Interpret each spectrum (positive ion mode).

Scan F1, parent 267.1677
[81.0705, 3] [C6H9+]; [86.0969, 11] [C5H12N+]; [89.0603, 6]; [93.0704, 3] [C7H9+]; [95.0496, 3] [C6H7O+]; [97.0652, 3] [C6H9O+]; [109.0651, 3] [C7H9O+]; [119.0855, 3] [C9H11+]; [120.0810, 25] [C8H10N+]; [121.0651, 3] [C8H9O+]; [133.0858, 4]; [147.0799, 4] [C10H11O+]; [154.0475, 40] [C5H9NNaO3+]; [154.0838, 28] [C6H13NNaO2+]; [159.1172, 3]; [161.0963, 3] [C11H13O+]; [175.0755, 3]; [180.1019, 21] [C10H14NO2+]; [187.1123, 3]; [189.0906, 3]; [203.1052, 4]; [205.1216, 4]; [207.1161, 4]; [222.1127, 4]; [231.1017, 3]; [249.0754, 3]; [249.1238, 6]; [267.1682, 100] [precursor]
ID: Likely formula C12H24N2O3 ([M+Na]+, ion C12H24N2NaO3+). Confidence 0.96. Retention time: 3.6 min.

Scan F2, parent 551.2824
[84.0450, 15] [C4H6NO+]; [84.0814, 23] [C5H10N+]; [86.0970, 100] [C5H12N+]; [87.0558, 13] [C3H7N2O+]; [101.0713, 9] [C4H9N2O+]; [110.0715, 7] [C5H8N3+]; [116.0706, 8] [C5H10NO2+]; [120.0810, 74] [C8H10N+]; [129.1024, 28] [C6H13N2O+]; [130.0502, 8] [C5H8NO3+]; [131.0816, 16] [C5H11N2O2+]; [133.0608, 82] [C4H9N2O3+]; [136.0759, 9] [C8H10NO+]; [141.1024, 6] [C7H13N2O+]; [147.0767, 6] [C5H11N2O3+]; [159.0765, 18] [C6H11N2O3+]; [169.0970, 8] [C8H13N2O2+]; [187.0714, 10] [C7H11N2O4+]; [204.0980, 10] [C7H14N3O4+]; [217.0975, 6] [C12H13N2O2+]; [233.1645, 44] [C14H21N2O+]; [235.1071, 9] [C12H15N2O3+]; [261.1596, 24] [C15H21N2O2+]; [291.1296, 13] [C10H19N4O6+]; [330.1819, 15] [C18H24N3O3+]; [348.1933, 14]; [381.2133, 12] [C18H29N4O5+]; [401.2184, 15] [C21H29N4O4+]
ID: Likely formula C14H20N2O3 ([2M+Na]+, ion C28H40N4NaO6+). Likely class: Carboxylic acids and derivatives. This ion alone may not settle the call. Confidence 0.91. Retention time: 3.5 min.

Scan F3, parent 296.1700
[84.0814, 13]; [86.0970, 20]; [87.0446, 33] [C4H7O2+]; [89.0603, 41] [C4H9O2+]; [103.0394, 100] [C4H7O3+]; [103.0757, 8] [C5H11O2+]; [110.0714, 3]; [120.0810, 10]; [129.1023, 10]; [131.0704, 27] [C6H11O3+]; [133.0860, 18] [C6H13O3+]; [136.0757, 4]; [147.0652, 12] [C6H11O4+]; [162.1025, 26]; [163.0965, 6] [C7H15O4+]; [165.1125, 4] [C7H17O4+]; [175.0966, 14] [C8H15O4+]; [177.1122, 15] [C8H17O4+]; [191.0911, 11] [C8H15O5+]; [197.0997, 2]; [203.0285, 5]; [235.1171, 2]; [250.1077, 4]; [251.1491, 11] [C11H23O6+]; [269.1598, 12] [C11H25O7+]; [278.1030, 5]; [278.1392, 4]; [279.1443, 27] [C12H23O7+]
ID: Composition C12H26NO7+; not identified further. Confidence 0.91. Retention time: 3.6 min.

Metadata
Source given for the study: environmental samples
Acquired on: Q Exactive
Method: positive mode
Extract: PPL solid-phase extraction
Material: seawater dissolved organic matter
Project: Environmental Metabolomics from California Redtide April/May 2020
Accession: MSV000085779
